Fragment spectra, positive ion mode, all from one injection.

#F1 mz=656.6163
57.0712 (4%) 60.0447 (10%)(C2H6NO+) 79.0546 (5%)(C6H7+) 81.0712 (5%) 86.0603 (5%)(C4H8NO+) 95.0890 (4%) 149.1400 (3%) 238.2530 (4%)(C16H32N+) 252.2672 (13%) 254.2853 (6%)(C17H36N+) 264.2686 (52%)(C18H34N+) 265.2525 (25%)(C18H33O+) 270.2770 (7%) 280.2618 (6%) 282.2797 (82%)(C18H36NO+) 283.2830 (20%) 292.2636 (4%)(C19H34NO+) 300.2902 (40%)(C18H38NO2+) 301.2958 (6%) 356.3529 (8%)(C22H46NO2+) 357.3584 (3%) 428.3713 (5%) 620.5991 (6%)(C40H78NO3+ (loss of 2 H2O)) 621.6009 (5%) 638.6107 (30%)(C40H80NO4+ (loss of H2O)) 639.6137 (7%) 640.6161 (4%) 656.6190 (100%)(C40H82NO5+ (precursor))
Likely formula C40H81NO5 ([M+H]+, ion C40H82NO5+). Confidence 0.94. Eluted at 32.0 min.

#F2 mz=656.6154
57.0341 (3%) 60.0437 (10%)(C2H6NO+) 71.0855 (3%) 94.0659 (3%) 109.1016 (11%)(C8H13+) 111.1168 (7%)(C8H15+) 121.1005 (4%) 125.1322 (4%) 135.1161 (8%)(C10H15+) 149.1311 (3%) 193.1218 (3%) 252.2697 (11%) 253.2704 (4%) 264.2687 (47%)(C18H34N+) 265.2530 (23%)(C18H33O+) 265.2758 (5%) 266.2570 (8%) 270.2793 (6%)(C17H36NO+) 282.2798 (100%)(C18H36NO+) 283.2835 (12%) 300.2898 (39%)(C18H38NO2+) 318.3021 (4%) 356.3531 (3%) 620.5986 (4%)(C40H78NO3+ (loss of 2 H2O)) 636.5511 (3%) 638.6088 (27%)(C40H80NO4+ (loss of H2O)) 639.6136 (7%) 656.6197 (56%)(C40H82NO5+ (precursor))
Likely formula C40H81NO5 ([M+H]+, ion C40H82NO5+). Confidence 0.94. Eluted at 32.0 min.

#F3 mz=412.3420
85.0639 (3%) 91.0546 (2%) 93.0691 (3%) 95.0846 (7%)(C7H11+) 97.0646 (5%)(C6H9O+) 98.0596 (3%) 101.0710 (3%) 105.0688 (3%) 107.0864 (4%) 109.0649 (12%)(C7H9O+) 110.0711 (2%) 123.0798 (3%) 125.0828 (3%) 133.1027 (3%) 136.0612 (2%) 137.1349 (2%) 150.1127 (11%)(C6H16NO3+) 159.0611 (2%) 171.1177 (3%) 177.1257 (2%) 201.1651 (2%) 208.1675 (3%) 283.9836 (2%) 306.2783 (100%)(C20H36NO+) 307.2824 (24%) 393.3534 (3%) 410.3506 (2%) 412.3424 (11%)(C24H46NO4+ (precursor))
Ion formula C24H46NO4+; adduct and structure open. Confidence 0.99. Eluted at 32.1 min.

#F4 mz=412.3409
69.0687 (3%) 73.0650 (2%) 95.0877 (3%) 97.0670 (5%) 98.0596 (5%)(C5H8NO+) 109.0649 (15%)(C7H9O+) 110.1040 (2%) 123.0815 (4%) 123.1167 (4%)(C9H15+) 125.1330 (2%) 130.0730 (4%) 135.1167 (3%) 145.1021 (2%) 146.1062 (2%) 147.1196 (3%) 150.1125 (20%)(C6H16NO3+) 151.1487 (2%) 161.0939 (2%) 161.1318 (3%) 163.1491 (2%) 175.1508 (2%) 201.1629 (5%)(C15H21+) 209.1703 (2%) 271.1500 (3%) 306.2791 (100%)(C20H36NO+) 306.3258 (2%) 307.2830 (27%) 412.3410 (8%)(C24H46NO4+ (precursor))
Ion formula C24H46NO4+; adduct and structure open. Likely class: Fatty Acyls. Confidence 0.99. Eluted at 32.1 min.

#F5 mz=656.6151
60.0441 (9%)(C2H6NO+) 81.0697 (3%) 86.0597 (4%)(C4H8NO+) 93.0697 (3%) 97.1004 (8%)(C7H13+) 121.1010 (4%)(C9H13+) 123.1171 (5%)(C9H15+) 135.1188 (4%) 252.2697 (8%) 254.2828 (5%) 264.2692 (42%)(C18H34N+) 265.1767 (4%) 265.2544 (19%) 266.2554 (3%) 270.2775 (16%) 282.2789 (100%)(C18H36NO+) 283.2825 (19%) 300.2890 (37%)(C18H38NO2+) 301.2938 (6%) 302.2909 (4%) 356.3514 (6%)(C22H46NO2+) 620.5955 (4%) 621.6004 (3%) 638.6083 (22%)(C40H80NO4+ (loss of H2O)) 638.6468 (3%) 638.7003 (3%) 639.6088 (16%) 656.6187 (65%)(C40H82NO5+ (precursor))
Likely formula C40H81NO5 ([M+H]+, ion C40H82NO5+). Likely class: Sphingolipids. Confidence 0.97. Eluted at 32.3 min.

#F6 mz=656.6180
60.0440 (3%) 83.0567 (4%) 83.0858 (6%)(C6H11+) 86.0628 (3%) 95.0851 (12%)(C7H11+) 97.1007 (6%)(C7H13+) 109.1008 (7%)(C8H13+) 135.1165 (10%)(C10H15+) 149.1317 (7%)(C11H17+) 252.2683 (14%)(C17H34N+) 254.2825 (8%) 264.2674 (52%) 265.2527 (26%)(C18H33O+) 265.2730 (10%) 270.2795 (13%)(C17H36NO+) 282.2792 (94%)(C18H36NO+) 283.2805 (24%) 300.2897 (44%)(C18H38NO2+) 300.3147 (4%) 301.2913 (4%) 318.3010 (5%)(C18H40NO3+) 340.4020 (3%) 356.3529 (8%)(C22H46NO2+) 398.3614 (4%) 620.5997 (7%)(C40H78NO3+ (loss of 2 H2O)) 638.6085 (41%)(C40H80NO4+ (loss of H2O)) 639.6119 (21%) 656.6176 (100%)(C40H82NO5+ (precursor))
Likely formula C40H81NO5 ([M+H]+, ion C40H82NO5+). Likely class: Sphingolipids. Confidence 0.97. Eluted at 32.3 min.

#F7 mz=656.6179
56.0486 (3%) 57.0699 (3%) 60.0443 (11%)(C2H6NO+) 93.0701 (4%)(C7H9+) 95.0851 (7%)(C7H11+) 97.1024 (4%) 109.1019 (10%)(C8H13+) 111.1177 (4%) 121.1016 (4%) 252.2678 (11%)(C17H34N+) 254.2828 (8%) 264.2688 (47%)(C18H34N+) 265.2531 (25%)(C18H33O+) 270.2783 (5%)(C17H36NO+) 282.2791 (100%)(C18H36NO+) 283.2796 (15%) 300.2892 (39%)(C18H38NO2+) 301.2959 (8%) 318.3011 (6%)(C18H40NO3+) 356.3579 (5%) 399.3660 (3%) 428.3733 (4%) 602.5877 (3%) 620.5981 (7%)(C40H78NO3+ (loss of 2 H2O)) 621.6007 (5%) 638.6072 (24%)(C40H80NO4+ (loss of H2O)) 639.6103 (16%) 656.6185 (74%)(C40H82NO5+ (precursor))
Likely formula C40H81NO5 ([M+H]+, ion C40H82NO5+). Likely class: Sphingolipids. Confidence 0.98. Eluted at 32.3 min.

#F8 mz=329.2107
105.0730 (5%) 117.0140 (5%) 117.0696 (10%)(C9H9+) 128.0620 (9%) 129.0717 (7%) 131.0848 (6%)(C10H11+) 135.1161 (5%)(C10H15+) 143.0873 (7%) 145.0645 (4%)(C10H9O+) 147.1178 (5%)(C11H15+) 149.1073 (5%) 171.0810 (16%)(C12H11O+) 173.0572 (4%) 177.0256 (4%) 187.1121 (100%)(C13H15O+) 188.1151 (14%) 199.1108 (14%)(C14H15O+) 200.1198 (4%) 207.1062 (6%) 211.1117 (5%)(C15H15O+) 213.1264 (15%) 214.1319 (4%) 222.2081 (4%) 227.1428 (5%)(C16H19O+) 241.1297 (5%) 269.1922 (15%) 271.1744 (5%) 329.2075 (12%)(C21H29O3+ (precursor))
Likely formula C21H28O3 ([M+H]+, ion C21H29O3+). Likely class: Prenol lipids. Confidence 0.91. Eluted at 32.4 min.
Chance of each structure for C21H28O3 [M+H]+: methyl 7-oxodehydroabietate, COC(=O)C1(C)CCCC2(C)c3ccc(C(C)C)cc3C(=O)CC12 (0.54) | Cc1c(C(C)C)ccc2c1C(=O)CC1C(C)(C(=O)O)CCCC21C (0.04) | something else (0.42)

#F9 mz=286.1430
95.0490 (8%)(C6H7O+) 95.0846 (7%)(C7H11+) 96.9956 (6%) 97.0651 (8%)(C6H9O+) 113.0587 (26%) 115.0550 (50%)(C9H7+) 116.0556 (8%) 119.0468 (7%) 130.1609 (11%) 133.1015 (7%)(C10H13+) 135.0443 (27%)(C8H7O2+) 135.1196 (7%) 140.0623 (9%) 143.0528 (8%) 145.1022 (9%) 151.1099 (7%) 153.0663 (9%) 158.0844 (6%) 159.0395 (8%) 199.0774 (6%) 201.0543 (100%)(C12H9O3+ (loss of C5H11N)) 202.0611 (7%) 206.0861 (7%) 208.0361 (6%) 214.0616 (7%) 226.0609 (8%) 268.2632 (12%) 286.1433 (52%)(C17H20NO3+ (precursor))
Ion formula C17H20NO3+; adduct and structure open. Likely class: Benzodioxoles. Confidence 1.00. Eluted at 32.5 min.

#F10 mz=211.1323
51.0227 (4%)(C4H3+) 97.0289 (7%)(C5H5O2+) 98.0371 (5%) 98.9821 (4%) 103.0540 (5%)(C8H7+) 109.1022 (5%)(C8H13+) 111.0827 (5%) 114.0908 (6%) 125.0135 (4%) 126.0320 (10%)(C6H6O3+•) 127.0375 (4%) 135.0447 (3%) 135.1170 (9%)(C10H15+ (loss of C2H4O3)) 137.0690 (4%) 139.0397 (17%)(C7H7O3+ (loss of C5H12)) 141.0555 (12%)(C7H9O3+ (loss of C5H10)) 143.0336 (14%) 150.0579 (5%) 153.0545 (6%)(C8H9O3+ (loss of C4H10)) 155.0709 (17%)(C8H11O3+ (loss of C4H8)) 162.1079 (3%) 167.0594 (4%) 167.1044 (4%) 171.1152 (3%) 181.9875 (3%) 189.8794 (5%) 205.0025 (3%) 211.1322 (100%)(C12H19O3+ (precursor))
Ion formula C12H19O3+; adduct and structure open. Confidence 0.95. Eluted at 32.5 min.

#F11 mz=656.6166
60.0445 (11%)(C2H6NO+) 69.0695 (5%)(C5H9+) 83.0867 (4%) 93.0713 (4%) 97.1000 (8%) 107.0857 (4%) 111.1161 (6%)(C8H15+) 135.1145 (4%) 149.1305 (5%) 247.2424 (5%)(C18H31+) 252.2686 (14%)(C17H34N+) 254.2838 (6%)(C17H36N+) 264.2678 (41%)(C18H34N+) 265.2518 (22%)(C18H33O+) 266.2528 (4%) 270.2788 (8%)(C17H36NO+) 282.2788 (100%)(C18H36NO+) 283.2836 (20%) 300.2896 (45%)(C18H38NO2+) 301.2930 (6%) 318.2986 (6%) 393.3138 (4%) 398.3650 (5%) 620.5968 (6%)(C40H78NO3+ (loss of 2 H2O)) 621.6066 (6%) 638.6088 (25%)(C40H80NO4+ (loss of H2O)) 639.6088 (6%) 656.6184 (80%)(C40H82NO5+ (precursor))
Likely formula C40H81NO5 ([M+H]+, ion C40H82NO5+). Confidence 0.94. Eluted at 32.6 min.

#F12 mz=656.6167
60.0432 (9%) 83.0854 (6%)(C6H11+) 95.0858 (3%) 97.1010 (8%)(C7H13+) 107.0854 (3%) 135.1164 (7%)(C10H15+) 137.1324 (3%) 149.1317 (4%)(C11H17+) 223.0727 (2%) 252.2684 (13%)(C17H34N+) 253.2707 (3%) 254.2844 (9%)(C17H36N+) 264.2688 (42%)(C18H34N+) 265.2536 (18%)(C18H33O+) 266.2571 (6%) 268.1816 (3%) 270.2789 (7%)(C17H36NO+) 282.2789 (100%)(C18H36NO+) 283.2820 (13%) 300.2900 (29%)(C18H38NO2+) 301.2919 (6%) 356.3537 (3%) 393.3254 (3%) 398.3643 (4%) 620.5963 (6%)(C40H78NO3+ (loss of 2 H2O)) 638.6078 (21%)(C40H80NO4+ (loss of H2O)) 639.6080 (7%) 656.6182 (79%)(C40H82NO5+ (precursor))
Likely formula C40H81NO5 ([M+H]+, ion C40H82NO5+). Likely class: Sphingolipids. Confidence 0.97. Eluted at 32.6 min.

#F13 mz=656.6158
60.0441 (4%)(C2H6NO+) 93.0686 (7%) 95.0854 (6%)(C7H11+) 102.0555 (3%) 109.1006 (4%) 121.1007 (3%) 123.1173 (6%)(C9H15+) 135.1172 (5%)(C10H15+) 211.2052 (3%) 252.2688 (23%)(C17H34N+) 253.2704 (7%) 264.2689 (63%)(C18H34N+) 265.2536 (15%)(C18H33O+) 265.2704 (19%) 266.2565 (6%) 270.2803 (10%) 280.2630 (5%)(C18H34NO+) 282.2790 (100%)(C18H36NO+) 283.2827 (26%) 300.2893 (46%)(C18H38NO2+) 301.2928 (3%) 318.2982 (3%) 356.3556 (3%) 620.5939 (6%) 621.5970 (3%) 638.6083 (27%)(C40H80NO4+ (loss of H2O)) 639.6141 (10%) 656.6178 (72%)(C40H82NO5+ (precursor))
Likely formula C40H81NO5 ([M+H]+, ion C40H82NO5+). Confidence 0.94. Eluted at 32.6 min.

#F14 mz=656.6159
60.0443 (7%)(C2H6NO+) 95.0850 (4%) 97.1010 (7%)(C7H13+) 109.1013 (8%)(C8H13+) 111.1173 (4%)(C8H15+) 121.1018 (4%) 133.0834 (3%) 252.2691 (11%)(C17H34N+) 253.2747 (4%) 254.2817 (6%) 264.2682 (55%)(C18H34N+) 265.2513 (21%) 266.2601 (3%) 270.2785 (10%)(C17H36NO+) 282.2794 (100%)(C18H36NO+) 283.2818 (19%) 300.2899 (36%)(C18H38NO2+) 301.2954 (11%) 318.3023 (4%) 350.3444 (3%) 356.3538 (6%) 380.0839 (3%) 398.3634 (3%) 620.5963 (7%)(C40H78NO3+ (loss of 2 H2O)) 621.5983 (4%) 638.6085 (22%)(C40H80NO4+ (loss of H2O)) 639.6136 (7%) 656.6183 (67%)(C40H82NO5+ (precursor))
Likely formula C40H81NO5 ([M+H]+, ion C40H82NO5+). Likely class: Sphingolipids. Confidence 0.98. Eluted at 32.8 min.

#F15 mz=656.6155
56.0490 (3%) 60.0431 (3%) 83.0853 (3%) 95.0859 (5%)(C7H11+) 97.1007 (3%) 107.0862 (3%) 109.1024 (8%) 111.0801 (5%)(C7H11O+) 111.1163 (3%) 252.2696 (9%)(C17H34N+) 254.2841 (4%) 264.2675 (38%) 265.2526 (10%)(C18H33O+) 265.2722 (14%) 270.2793 (7%)(C17H36NO+) 280.2632 (4%) 282.2794 (100%)(C18H36NO+) 283.2833 (18%) 292.2627 (3%) 300.2903 (40%)(C18H38NO2+) 301.2915 (8%) 318.3014 (9%)(C18H40NO3+) 338.3409 (3%) 356.3549 (4%) 620.6017 (4%) 638.6063 (12%)(C40H80NO4+ (loss of H2O)) 639.6127 (14%) 656.6201 (59%)(C40H82NO5+ (precursor))
Likely formula C40H81NO5 ([M+H]+, ion C40H82NO5+). Confidence 0.93. Eluted at 32.8 min.

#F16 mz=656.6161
60.0443 (5%)(C2H6NO+) 86.0614 (4%) 90.0549 (5%)(C3H8NO2+) 95.0855 (6%)(C7H11+) 100.0770 (3%) 109.1025 (5%) 111.1167 (4%)(C8H15+) 165.1632 (3%) 252.2674 (7%) 254.2836 (7%)(C17H36N+) 255.2883 (3%) 264.2687 (47%)(C18H34N+) 265.2552 (17%) 266.2574 (5%) 270.2794 (11%)(C17H36NO+) 271.2839 (4%) 282.2784 (100%)(C18H36NO+) 283.2815 (17%) 300.2903 (40%)(C18H38NO2+) 301.2934 (6%) 318.3020 (7%) 356.3528 (5%)(C22H46NO2+) 428.3756 (3%) 620.5898 (5%) 621.6010 (4%) 638.6084 (20%)(C40H80NO4+ (loss of H2O)) 639.6075 (6%) 656.6182 (61%)(C40H82NO5+ (precursor))
Likely formula C40H81NO5 ([M+H]+, ion C40H82NO5+). Confidence 0.94. Eluted at 32.8 min.

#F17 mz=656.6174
60.0450 (8%)(C2H6NO+) 83.0858 (3%) 95.0844 (5%) 97.1017 (7%)(C7H13+) 109.1002 (3%) 135.1184 (3%) 252.2692 (9%)(C17H34N+) 253.2717 (4%) 254.2849 (5%)(C17H36N+) 264.2686 (44%)(C18H34N+) 265.2523 (27%)(C18H33O+) 270.2787 (9%)(C17H36NO+) 282.2787 (100%)(C18H36NO+) 283.2818 (14%) 300.2892 (44%)(C18H38NO2+) 301.2921 (7%) 302.2949 (3%) 318.2971 (5%) 322.3193 (3%) 356.3550 (3%) 366.3739 (3%) 393.3124 (3%) 398.3643 (3%) 620.5918 (5%) 621.5986 (3%) 638.6064 (18%)(C40H80NO4+ (loss of H2O)) 639.6102 (5%) 656.6187 (61%)(C40H82NO5+ (precursor))
Likely formula C40H81NO5 ([M+H]+, ion C40H82NO5+). Confidence 0.95. Eluted at 33.1 min.

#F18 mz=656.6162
60.0445 (6%)(C2H6NO+) 61.0484 (5%) 85.1015 (4%) 86.0606 (5%)(C4H8NO+) 90.0555 (4%) 95.0857 (4%)(C7H11+) 97.1003 (7%)(C7H13+) 115.0753 (4%) 121.1006 (5%)(C9H13+) 135.1182 (5%) 252.2679 (26%)(C17H34N+) 254.2856 (8%) 264.2690 (66%)(C18H34N+) 265.2528 (18%)(C18H33O+) 270.2780 (17%) 282.2793 (100%)(C18H36NO+) 283.2831 (18%) 300.2895 (53%)(C18H38NO2+) 301.2917 (9%) 318.2977 (8%) 356.3518 (6%)(C22H46NO2+) 398.3617 (10%)(C24H48NO3+) 620.5977 (8%)(C40H78NO3+ (loss of 2 H2O)) 621.5972 (4%) 638.6068 (30%)(C40H80NO4+ (loss of H2O)) 639.6110 (15%) 640.6151 (5%) 656.6199 (99%)(C40H82NO5+ (precursor))
Likely formula C40H81NO5 ([M+H]+, ion C40H82NO5+). Confidence 0.95. Eluted at 33.1 min.

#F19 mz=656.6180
60.0450 (9%)(C2H6NO+) 71.0865 (5%)(C5H11+) 90.0553 (7%)(C3H8NO2+) 95.0858 (5%)(C7H11+) 97.1023 (6%) 109.1031 (9%) 135.1170 (5%)(C10H15+) 139.1102 (5%) 240.2678 (5%)(C16H34N+) 252.2677 (20%)(C17H34N+) 254.2818 (8%) 264.2685 (46%)(C18H34N+) 265.2532 (24%)(C18H33O+) 265.2701 (13%) 266.2522 (4%) 268.2639 (4%)(C17H34NO+) 270.2794 (12%)(C17H36NO+) 280.2626 (5%)(C18H34NO+) 282.2789 (100%)(C18H36NO+) 283.2816 (23%) 300.2882 (37%) 301.2952 (9%) 318.2975 (7%) 398.3652 (4%) 620.5992 (6%)(C40H78NO3+ (loss of 2 H2O)) 638.6080 (18%)(C40H80NO4+ (loss of H2O)) 639.6085 (14%) 656.6176 (61%)(C40H82NO5+ (precursor))
Likely formula C40H81NO5 ([M+H]+, ion C40H82NO5+). Likely class: Sphingolipids. Confidence 0.97. Eluted at 33.1 min.

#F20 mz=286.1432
55.0543 (9%)(C4H7+) 69.0699 (11%)(C5H9+) 91.0543 (14%)(C7H7+) 94.0734 (9%) 111.1171 (16%)(C8H15+) 112.0774 (12%) 113.0609 (25%) 115.0541 (71%)(C9H7+) 116.0615 (10%) 131.0668 (9%) 135.0437 (38%)(C8H7O2+) 139.0528 (8%) 139.1098 (9%) 143.0484 (13%)(C10H7O+) 143.0833 (8%) 150.0923 (8%)(C9H12NO+) 158.0841 (8%) 160.0508 (8%) 161.0599 (10%)(C10H9O2+) 165.0544 (8%)(C9H9O3+) 171.0445 (15%)(C11H7O2+) 185.0523 (9%) 201.0539 (100%)(C12H9O3+ (loss of C5H11N)) 202.0609 (10%) 226.0636 (8%) 243.0642 (22%) 284.2956 (13%) 286.1447 (43%)(C17H20NO3+ (precursor))
Ion formula C17H20NO3+; adduct and structure open. Likely class: Benzodioxoles. Confidence 1.00. Eluted at 33.1 min.

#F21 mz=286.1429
67.0553 (9%) 83.0855 (10%)(C6H11+) 96.0897 (7%) 103.0539 (10%)(C8H7+) 105.0453 (15%) 111.1165 (8%)(C8H15+) 113.0611 (7%) 115.0546 (58%)(C9H7+) 117.0696 (17%)(C9H9+) 119.0840 (8%) 126.0619 (6%) 132.0809 (6%)(C9H10N+) 135.0439 (36%)(C8H7O2+) 143.0490 (14%)(C10H7O+) 171.0429 (9%) 181.1571 (8%) 183.0452 (6%) 197.0583 (6%) 201.0555 (100%)(C12H9O3+ (loss of C5H11N)) 202.0564 (38%) 213.0603 (7%) 213.1153 (7%) 220.0812 (8%) 228.2344 (17%) 229.1918 (9%) 259.0627 (7%) 284.2913 (10%) 286.1425 (69%)(C17H20NO3+ (precursor))
Ion formula C17H20NO3+; adduct and structure open. Likely class: Benzodioxoles. Confidence 1.00. Eluted at 33.2 min.

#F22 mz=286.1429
55.0174 (8%)(C3H3O+) 86.0977 (8%) 105.0676 (9%) 111.1196 (7%) 112.0735 (8%) 113.0599 (15%)(C6H9O2+) 113.1319 (8%) 115.0539 (100%)(C9H7+) 118.0664 (9%) 135.0449 (69%)(C8H7O2+) 143.0503 (43%) 155.0622 (8%) 157.1002 (9%)(C12H13+) 158.0818 (8%)(C7H12NO3+) 169.0297 (8%) 171.0435 (8%)(C11H7O2+) 172.0486 (7%) 183.0353 (8%) 201.0545 (58%)(C12H9O3+ (loss of C5H11N)) 202.0631 (9%) 213.2073 (9%) 223.2046 (10%) 226.0627 (8%) 228.2363 (9%) 228.2584 (8%) 243.0650 (16%) 244.0917 (9%) 286.1422 (43%)(C17H20NO3+ (precursor))
Ion formula C17H20NO3+; adduct and structure open. Likely class: Benzodioxoles. Confidence 1.00. Eluted at 33.4 min.

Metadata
Sample origin: Stereospermum acuminatissimum
Study design: Dereplication of iridoid-type compounds in an extract of Stereospermum acuminatissimum using GNPS molecular networking.
Data set: extraction of irridoids from stereospermum genus.
